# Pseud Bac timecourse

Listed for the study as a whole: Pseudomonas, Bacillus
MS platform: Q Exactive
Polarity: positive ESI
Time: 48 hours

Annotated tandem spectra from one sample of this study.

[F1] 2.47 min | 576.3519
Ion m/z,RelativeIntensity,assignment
576.3491,29,precursor
463.2348,4,
461.2869,15,C23H37N6O4+
439.2899,4,
326.2074,48,
251.1503,100,
234.1241,3,
229.1546,9,C11H21N2O3+
223.1556,89,C11H19N4O+
211.1443,92,C11H19N2O2+
206.1294,9,C11H16N3O+
183.1493,83,C10H19N2O+
178.1341,30,C10H16N3+
166.0615,4,
138.0663,10,C6H8N3O+
118.0864,4,
116.0707,35,C5H10NO2+
110.0714,85,C5H8N3+
86.0966,11,C5H12N+
Ion C28H46N7O6+, likely [M+H]+ of C28H45N7O6; structure open. Likely class: Polypeptides. Estimated probability 0.99.
Chance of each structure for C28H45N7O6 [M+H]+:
CC(C)CC(NC(=O)C1CCCN1C(=O)C(CC(C)C)NC(=O)C(N)Cc1cnc[nH]1)C(=O)N1CCCC1C(=O)O 0.30
CC(C)CC(N)C(=O)NC(Cc1cnc[nH]1)C(=O)N1CCCC1C(=O)NC(CC(C)C)C(=O)N1CCCC1C(=O)O (in silico) 0.04
something else 0.66

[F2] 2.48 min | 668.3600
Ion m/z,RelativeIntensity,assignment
650.3041,6,
569.2419,3,
539.2704,16,C25H39N4O9+
538.2675,3,
440.2511,39,
440.1998,10,C15H30N5O10+
439.1980,8,C22H31O9+
423.2237,2,
343.1965,3,
337.1730,3,
326.1717,3,
309.1443,5,C15H21N2O5+
267.1338,2,
264.1343,3,
229.1549,100,C11H21N2O3+
212.1031,63,C9H14N3O3+
201.1231,8,C9H17N2O3+
195.0765,9,C9H11N2O3+
184.1082,12,C8H14N3O2+
183.1496,4,
167.0816,11,C8H11N2O2+
86.0964,3,
Ion C30H50N7O10+, likely [M+H]+ of C30H49N7O10; structure open. Likely class: Peptidomimetics. Estimated probability 0.96.

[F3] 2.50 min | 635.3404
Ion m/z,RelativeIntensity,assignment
427.2563,7,C20H35N4O6+
419.2283,6,
391.2370,4,
314.1709,100,C14H24N3O5+
296.1616,10,C14H22N3O4+
294.1799,2,
229.1557,6,C11H21N2O3+
217.1185,54,C9H17N2O4+
211.1439,6,C11H19N2O2+
199.1071,3,
195.1125,6,C10H15N2O2+
183.1493,7,C10H19N2O+
126.0551,3,
98.0601,2,
86.0966,16,C5H12N+
Ion C30H47N6O9+, likely [M+H]+ of C30H46N6O9; structure open. Likely class: Polypeptides. Estimated probability 0.94.
Chance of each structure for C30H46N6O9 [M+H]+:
CC(C)CC(NC(=O)C1CCCN1C(=O)C1CCC(=O)N1)C(=O)N1CCCC1C(=O)N1CCCC1C(=O)NC(C(=O)O)C(C)O (in silico) 0.13
CCC(C)C(NC(=O)C1CCCN1C(=O)C1CCC(=O)N1)C(=O)N1CCCC1C(=O)N1CCCC1C(=O)NC(C(=O)O)C(C)O (in silico) 0.03
something else 0.84

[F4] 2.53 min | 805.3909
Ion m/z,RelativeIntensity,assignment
527.2829,100,
484.2800,5,
430.2291,10,
428.2122,5,
323.1722,10,
315.1674,8,
305.1603,3,
279.1167,6,
278.1494,11,C14H20N3O3+
251.1210,16,
226.1188,28,C10H16N3O3+
206.0997,4,
198.1241,5,C9H16N3O2+
195.1124,6,C10H15N2O2+
126.0550,9,C6H8NO2+
118.0865,6,C5H12NO2+
115.0868,7,C5H11N2O+
104.0531,4,
101.0710,9,C4H9N2O+
98.0600,6,C5H8NO+
86.0965,3,
84.0446,3,
Ion C37H57N8O10S+, likely [M+H]+ of C37H56N8O10S; structure open. Estimated probability 0.92.
Chance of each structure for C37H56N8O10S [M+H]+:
CSCCC(N)C(=O)NC(Cc1ccccc1)C(=O)N1CCCC1C(=O)N1CCCC1C(=O)NC(CCC(N)=O)C(=O)NC(CO)C(=O)NC(C(=O)O)C(C)C (in silico) 0.19
something else 0.81

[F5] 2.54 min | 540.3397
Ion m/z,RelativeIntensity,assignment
540.3397,28,precursor
522.3286,2,
427.2554,100,C20H35N4O6+
421.2815,9,C22H37N4O4+
409.2443,3,
393.2858,5,
365.2557,2,
330.2025,27,C15H28N3O5+
326.2075,3,
312.1917,9,C15H26N3O4+
308.1966,18,C16H26N3O3+
233.1498,6,C10H21N2O4+
229.1548,3,
215.1391,5,C10H19N2O3+
211.1443,84,C11H19N2O2+
195.1127,8,C10H15N2O2+
183.1493,93,C10H19N2O+
167.1181,3,
126.0550,19,C6H8NO2+
98.0601,22,C5H8NO+
86.0966,54,C5H12N+
Ion C26H46N5O7+, likely [M+H]+ of C26H45N5O7; structure open. Likely class: Polypeptides. Estimated probability 1.00.
Chance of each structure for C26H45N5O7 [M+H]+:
CCC(C)C(N)C(=O)N1CCCC1C(=O)N1CCCC1C(=O)NC(CC(C)C)C(=O)NC(C(=O)O)C(C)O 0.46
CCC(C)C(N)C(=O)N1CCCC1C(=O)N1CCCC1C(=O)NC(C(=O)NC(C(=O)O)C(C)O)C(C)CC (in silico) 0.04
CC(C)CC(N)C(=O)N1CCCC1C(=O)N1CCCC1C(=O)NC(CC(C)C)C(=O)NC(C(=O)O)C(C)O (in silico) 0.03
something else 0.47

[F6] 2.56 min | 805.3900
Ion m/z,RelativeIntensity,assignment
527.2827,100,
509.2731,4,
430.2281,11,
428.2130,6,
323.1719,8,
315.1660,4,
313.1506,5,
305.1614,4,
279.1161,8,
278.1499,5,C14H20N3O3+
251.1219,12,
226.1186,23,C10H16N3O3+
198.1235,5,C9H16N3O2+
195.1132,5,
126.0548,8,C6H8NO2+
120.0808,4,
118.0860,6,C5H12NO2+
115.0866,7,C5H11N2O+
104.0532,5,C4H10NS+
101.0710,8,C4H9N2O+
98.0601,6,C5H8NO+
84.0445,6,C4H6NO+
Ion C37H57N8O10S+, likely [M+H]+ of C37H56N8O10S; structure open. Estimated probability 0.93.
Chance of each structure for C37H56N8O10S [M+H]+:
CSCCC(N)C(=O)NC(Cc1ccccc1)C(=O)N1CCCC1C(=O)N1CCCC1C(=O)NC(CCC(N)=O)C(=O)NC(CO)C(=O)NC(C(=O)O)C(C)C (in silico) 0.19
something else 0.81

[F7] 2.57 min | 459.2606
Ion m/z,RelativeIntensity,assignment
459.2602,17,precursor
360.1922,96,C19H26N3O4+
263.1391,100,C14H19N2O3+
231.1162,4,C18H15+
229.1545,2,
203.1213,6,
197.1286,69,C10H17N2O2+
195.1127,6,C10H15N2O2+
169.1337,83,C9H17N2O+
167.1176,3,
166.0864,3,
126.0550,18,C6H8NO2+
120.0809,2,
116.0705,4,
98.0601,20,C5H8NO+
86.0966,5,C5H12N+
Ion C24H35N4O5+, likely [M+H]+ of C24H34N4O5; structure open. Likely class: Polypeptides. Estimated probability 1.00.
Chance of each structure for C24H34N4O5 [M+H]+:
CC(C)C(N)C(=O)N1CCCC1C(=O)N1CCCC1C(=O)NC(Cc1ccccc1)C(=O)O (in silico) 0.21
something else 0.79

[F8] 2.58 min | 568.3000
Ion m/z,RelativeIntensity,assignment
437.2047,4,C20H29N4O7+
409.2084,13,C19H29N4O6+
338.1348,28,C15H20N3O6+
328.2218,37,C16H30N3O4+
284.1246,3,
255.0997,3,
241.0816,4,
239.2888,2,
197.1287,37,C10H17N2O2+
195.0776,3,
186.1234,6,C8H16N3O2+
181.0982,3,
169.1339,100,C9H17N2O+
86.0966,12,C5H12N+
84.0446,10,C4H6NO+
77.9681,2,
Ion C26H42N5O9+, likely [M+H]+ of C26H41N5O9; structure open. Likely class: Polypeptides. Estimated probability 0.98.
Chance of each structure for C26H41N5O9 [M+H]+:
CC(C)CC(NC(=O)C(NC(=O)C1CCCN1C(=O)C(CCC(=O)O)NC(=O)C1CCC(=O)N1)C(C)C)C(=O)O (in silico) 0.08
CCC(C)C(NC(=O)C(NC(=O)C1CCCN1C(=O)C(CCC(=O)O)NC(=O)C1CCC(=O)N1)C(C)C)C(=O)O (in silico) 0.03
something else 0.89

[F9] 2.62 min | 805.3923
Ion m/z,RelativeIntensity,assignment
527.2827,100,
430.2303,13,
428.2144,5,
410.2012,4,
323.1713,10,
315.1664,7,
313.1513,5,
305.1603,3,
279.1166,7,
251.1214,12,
226.1188,22,C10H16N3O3+
206.0999,4,
198.1235,5,C9H16N3O2+
195.1131,5,
126.0549,8,C6H8NO2+
120.0808,3,
118.0863,5,C5H12NO2+
115.0866,9,C5H11N2O+
104.0530,4,
101.0711,8,C4H9N2O+
98.0602,6,C5H8NO+
84.0446,3,
Ion C37H57N8O10S+, likely [M+H]+ of C37H56N8O10S; structure open. Estimated probability 0.93.
Chance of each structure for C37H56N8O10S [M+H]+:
CSCCC(N)C(=O)NC(Cc1ccccc1)C(=O)N1CCCC1C(=O)N1CCCC1C(=O)NC(CCC(N)=O)C(=O)NC(CO)C(=O)NC(C(=O)O)C(C)C (in silico) 0.19
something else 0.81

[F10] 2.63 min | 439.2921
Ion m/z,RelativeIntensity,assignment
439.2918,30,precursor
326.2074,15,C16H28N3O4+
324.2282,34,C17H30N3O3+
296.2325,3,
255.1704,2,
229.1548,24,C11H21N2O3+
211.1443,100,C11H19N2O2+
183.1493,90,C10H19N2O+
126.0551,5,C6H8NO2+
116.0707,31,C5H10NO2+
98.0601,6,C5H8NO+
86.0966,59,C5H12N+
Ion C22H39N4O5+, likely [M+H]+ of C22H38N4O5; structure open. Likely class: Polypeptides. Estimated probability 1.00.
Chance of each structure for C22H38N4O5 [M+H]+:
CC(C)CC(N)C(=O)N1CCCC1C(=O)NC(CC(C)C)C(=O)N1CCCC1C(=O)O (in silico) 0.07
CCC(C)C(N)C(=O)N1CCCC1C(=O)NC(CC(C)C)C(=O)N1CCCC1C(=O)O (in silico) 0.04
CCC(C)C(NC(=O)C1CCCN1C(=O)C(N)CC(C)C)C(=O)N1CCCC1C(=O)O (in silico) 0.03
something else 0.86

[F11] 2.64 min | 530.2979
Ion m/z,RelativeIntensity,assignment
530.2977,59,precursor
512.2881,5,C27H38N5O5+
393.2138,7,C19H29N4O5+
383.2293,35,C18H31N4O5+
365.2186,4,C18H29N4O4+
337.2238,7,C17H29N4O3+
302.1498,7,C16H20N3O3+
286.1761,39,C13H24N3O4+
270.1445,3,
269.1487,4,
268.1653,3,
252.1347,4,C12H18N3O3+
245.1286,21,C14H17N2O2+
240.1707,5,C12H22N3O2+
229.1550,100,C11H21N2O3+
217.1339,31,C13H17N2O+
183.1494,15,C10H19N2O+
165.0660,3,
155.0816,65,C7H11N2O2+
127.0867,40,C6H11N2O+
120.0809,38,C8H10N+
86.0966,9,C5H12N+
Ion C27H40N5O6+, likely [M+H]+ of C27H39N5O6; structure open. Likely class: Polypeptides. Estimated probability 0.99.
Chance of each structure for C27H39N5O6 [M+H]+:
CCC(C)C(NC(=O)C1CCCN1C(=O)CNC(=O)C1CCCN1C(=O)C(N)Cc1ccccc1)C(=O)O 0.30
CC(C)CC(NC(=O)C1CCCN1C(=O)CNC(=O)C1CCCN1C(=O)C(N)Cc1ccccc1)C(=O)O (in silico) 0.07
something else 0.63

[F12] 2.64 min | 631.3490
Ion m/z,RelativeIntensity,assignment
512.2849,4,
484.2930,7,
477.2713,6,C24H37N4O6+
399.2022,4,
330.2023,68,C15H28N3O5+
312.1924,10,C15H26N3O4+
302.1501,8,C16H20N3O3+
284.1387,15,C16H18N3O2+
274.1550,3,
258.1100,3,
256.1443,3,
245.1294,4,
233.1494,6,C10H21N2O4+
229.0979,12,C13H13N2O2+
217.1332,8,C13H17N2O+
215.1389,3,
211.1441,51,C11H19N2O2+
183.1492,100,C10H19N2O+
155.0815,40,C7H11N2O2+
127.0867,39,C6H11N2O+
120.0808,18,C8H10N+
86.0966,13,C5H12N+
Ion C31H47N6O8+, likely [M+H]+ of C31H46N6O8; structure open. Likely class: Polypeptides. Estimated probability 0.97.

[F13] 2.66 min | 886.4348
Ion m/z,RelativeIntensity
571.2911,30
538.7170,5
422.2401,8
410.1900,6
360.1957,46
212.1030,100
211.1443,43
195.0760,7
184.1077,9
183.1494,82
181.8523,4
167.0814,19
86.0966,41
Unknown.

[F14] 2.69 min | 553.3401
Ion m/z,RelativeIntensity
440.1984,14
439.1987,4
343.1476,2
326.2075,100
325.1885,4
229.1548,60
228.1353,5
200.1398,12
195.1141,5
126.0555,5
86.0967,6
Unassigned.

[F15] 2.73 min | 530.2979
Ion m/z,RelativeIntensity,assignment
530.2975,54,precursor
512.2865,5,C27H38N5O5+
393.2137,6,C19H29N4O5+
383.2293,29,C18H31N4O5+
337.2229,4,C17H29N4O3+
302.1496,6,C16H20N3O3+
286.1760,37,C13H24N3O4+
284.1392,4,
270.1451,3,
269.1494,3,
268.1660,3,
252.1345,3,
245.1286,18,C14H17N2O2+
240.1711,4,
229.1549,100,C11H21N2O3+
217.1339,29,C13H17N2O+
183.1494,8,C10H19N2O+
165.0661,4,C8H9N2O2+
155.0816,57,C7H11N2O2+
127.0866,40,C6H11N2O+
120.0808,36,C8H10N+
86.0966,5,C5H12N+
Ion C27H40N5O6+, likely [M+H]+ of C27H39N5O6; structure open. Likely class: Polypeptides. Estimated probability 0.99.
Chance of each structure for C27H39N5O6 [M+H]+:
CCC(C)C(NC(=O)C1CCCN1C(=O)CNC(=O)C1CCCN1C(=O)C(N)Cc1ccccc1)C(=O)O 0.30
CC(C)CC(NC(=O)C1CCCN1C(=O)CNC(=O)C1CCCN1C(=O)C(N)Cc1ccccc1)C(=O)O (in silico) 0.07
something else 0.63

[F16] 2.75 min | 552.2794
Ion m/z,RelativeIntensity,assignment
552.2794,100,precursor
461.2243,4,
439.1957,53,
405.2109,3,C18H30N4NaO5+
403.1948,3,C18H28N4NaO5+
362.1702,3,
348.1409,8,
342.1425,13,
292.1264,6,
290.1125,1,
251.0880,1,
195.0744,1,
Ion C27H39N5NaO6+, likely [M+Na]+ of C27H39N5O6; structure open. Likely class: Polypeptides. Estimated probability 0.99.
Chance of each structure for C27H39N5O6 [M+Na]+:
CCC(C)C(NC(=O)C1CCCN1C(=O)CNC(=O)C1CCCN1C(=O)C(N)Cc1ccccc1)C(=O)O 0.21
CC(C)CC(NC(=O)C1CCCN1C(=O)CNC(=O)C1CCCN1C(=O)C(N)Cc1ccccc1)C(=O)O (in silico) 0.08
something else 0.71

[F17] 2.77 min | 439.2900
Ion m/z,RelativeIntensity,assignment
439.2906,14,precursor
326.2073,69,C16H28N3O4+
229.1550,100,C11H21N2O3+
211.1443,45,C11H19N2O2+
195.1128,3,
183.1495,44,C10H19N2O+
155.0819,4,
127.0863,2,
126.0550,10,C6H8NO2+
116.0708,2,
98.0602,14,C5H8NO+
86.0966,28,C5H12N+
Ion C22H39N4O5+, likely [M+H]+ of C22H38N4O5; structure open. Likely class: Polypeptides. Estimated probability 0.97.
Chance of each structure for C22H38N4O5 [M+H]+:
CC(C)CC(N)C(=O)N1CCCC1C(=O)N1CCCC1C(=O)NC(CC(C)C)C(=O)O 0.09
CCC(C)C(N)C(=O)N1CCCC1C(=O)N1CCCC1C(=O)NC(CC(C)C)C(=O)O (in silico) 0.07
CCC(C)C(NC(=O)C1CCCN1C(=O)C1CCCN1C(=O)C(N)CC(C)C)C(=O)O (in silico) 0.04
CCC(C)C(N)C(=O)N1CCCC1C(=O)N1CCCC1C(=O)NC(C(=O)O)C(C)CC (in silico) 0.04
something else 0.76

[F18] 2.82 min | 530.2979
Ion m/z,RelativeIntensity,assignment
530.2980,3,precursor
376.2235,5,C20H30N3O4+
302.1499,5,C16H20N3O3+
284.1394,5,C16H18N3O2+
274.1552,3,
245.1287,2,
229.1550,100,C11H21N2O3+
217.1341,3,
183.1494,4,
155.0817,31,C7H11N2O2+
127.0867,31,C6H11N2O+
120.0809,12,C8H10N+
Ion C27H40N5O6+, likely [M+H]+ of C27H39N5O6; structure open. Likely class: Polypeptides. Estimated probability 0.98.
Chance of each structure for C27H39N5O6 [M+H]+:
CCC(C)C(NC(=O)C1CCCN1C(=O)C(Cc1ccccc1)NC(=O)C1CCCN1C(=O)CN)C(=O)O 0.49
CC(C)CC(NC(=O)C1CCCN1C(=O)C(Cc1ccccc1)NC(=O)C1CCCN1C(=O)CN)C(=O)O 0.21
something else 0.30

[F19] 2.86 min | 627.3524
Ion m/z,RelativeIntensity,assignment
627.3510,99,precursor
512.2872,46,C27H38N5O5+
484.2926,31,C26H38N5O4+
383.2297,14,C18H31N4O5+
365.2184,32,C18H29N4O4+
337.2237,42,
285.1971,10,C18H25N2O+
284.1384,10,
268.1659,24,C13H22N3O3+
252.1347,18,C12H18N3O3+
245.1292,16,C14H17N2O2+
240.1708,19,C12H22N3O2+
229.1548,17,C11H21N2O3+
217.1340,28,C13H17N2O+
211.1444,20,C11H19N2O2+
188.1434,10,C13H18N+
183.1494,74,C10H19N2O+
155.0817,100,C7H11N2O2+
127.0866,26,C6H11N2O+
120.0808,31,C8H10N+
116.0706,16,C5H10NO2+
86.0966,21,C5H12N+
Ion C32H47N6O7+, likely [M+H]+ of C32H46N6O7; structure open. Likely class: Polypeptides. Estimated probability 0.98.
Chance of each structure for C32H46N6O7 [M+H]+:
Isoleucine, L-prolyl-phenylalanyl-prolylglycyl-prolyl-, CCC(C)C(NC(=O)C1CCCN1C(=O)CNC(=O)C1CCCN1C(=O)C(Cc1ccccc1)NC(=O)C1CCCN1)C(=O)O 0.14
CC(C)CC(NC(=O)C1CCCN1C(=O)CNC(=O)C1CCCN1C(=O)C(N)Cc1ccccc1)C(=O)N1CCCC1C(=O)O (in silico) 0.05
CCC(C)C(NC(=O)C1CCCN1C(=O)CNC(=O)C1CCCN1C(=O)C(N)Cc1ccccc1)C(=O)N1CCCC1C(=O)O (in silico) 0.03
something else 0.78

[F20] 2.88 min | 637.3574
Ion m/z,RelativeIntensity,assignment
427.2556,100,C20H35N4O6+
409.2451,3,
330.2025,14,C15H28N3O5+
326.2073,3,
312.1913,8,C15H26N3O4+
308.1969,14,C16H26N3O3+
308.1606,5,C15H22N3O4+
280.2021,4,C15H26N3O2+
233.1496,5,C10H21N2O4+
229.1554,3,
215.1396,5,C10H19N2O3+
211.1444,22,C11H19N2O2+
195.1127,8,C10H15N2O2+
183.1494,32,C10H19N2O+
183.1133,2,
167.1182,4,
126.0550,9,C6H8NO2+
98.0602,10,C5H8NO+
86.0966,20,C5H12N+
Ion C30H49N6O9+, likely [M+H]+ of C30H48N6O9; structure open. Likely class: Polypeptides. Estimated probability 0.97.
Chance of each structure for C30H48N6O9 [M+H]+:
CCC(C)C(NC(=O)C1CCCN1C(=O)C1CCCN1C(=O)C(NC(=O)C1CCC(=O)N1)C(C)C)C(=O)NC(C(=O)O)C(C)O (in silico) 0.07
CC(C)CC(NC(=O)C1CCCN1C(=O)C1CCCN1C(=O)C(NC(=O)C1CCC(=O)N1)C(C)C)C(=O)NC(C(=O)O)C(C)O (in silico) 0.07
something else 0.86

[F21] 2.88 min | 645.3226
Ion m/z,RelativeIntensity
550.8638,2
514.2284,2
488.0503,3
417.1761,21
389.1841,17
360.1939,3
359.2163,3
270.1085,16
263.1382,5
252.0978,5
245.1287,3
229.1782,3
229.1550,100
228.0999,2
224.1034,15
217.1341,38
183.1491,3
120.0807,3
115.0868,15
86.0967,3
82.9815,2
No annotation.

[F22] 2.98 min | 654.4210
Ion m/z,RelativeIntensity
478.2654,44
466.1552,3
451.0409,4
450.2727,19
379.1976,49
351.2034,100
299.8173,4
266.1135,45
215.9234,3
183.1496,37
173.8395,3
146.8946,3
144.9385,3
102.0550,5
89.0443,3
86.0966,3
No annotation.

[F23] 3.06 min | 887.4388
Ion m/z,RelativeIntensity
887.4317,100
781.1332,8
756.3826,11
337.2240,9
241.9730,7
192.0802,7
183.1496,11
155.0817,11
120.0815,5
Not annotated.

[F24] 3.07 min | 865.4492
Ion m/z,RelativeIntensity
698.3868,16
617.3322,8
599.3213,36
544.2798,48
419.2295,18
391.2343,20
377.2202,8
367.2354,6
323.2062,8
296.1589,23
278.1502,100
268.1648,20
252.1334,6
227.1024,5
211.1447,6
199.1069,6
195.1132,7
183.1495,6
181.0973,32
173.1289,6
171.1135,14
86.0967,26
Unknown.

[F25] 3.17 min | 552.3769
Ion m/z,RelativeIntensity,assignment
552.3759,19,precursor
439.2896,3,
342.2397,8,C17H32N3O4+
324.2283,13,C17H30N3O3+
306.2177,2,
229.1550,100,C11H21N2O3+
211.1443,42,C11H19N2O2+
183.1495,35,C10H19N2O+
98.0600,3,
86.0966,30,C5H12N+
Ion C28H50N5O6+, likely [M+H]+ of C28H49N5O6; structure open. Likely class: Carboxylic acids and derivatives. Estimated probability 1.00.
Chance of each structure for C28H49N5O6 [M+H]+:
CC(C)CC(N)C(=O)N1CCCC1C(=O)NC(CC(C)C)C(=O)N1CCCC1C(=O)NC(CC(C)C)C(=O)O 0.33
CCC(C)C(N)C(=O)N1CCCC1C(=O)NC(C(=O)N1CCCC1C(=O)NC(C(=O)O)C(C)CC)C(C)CC (in silico) 0.10
something else 0.57
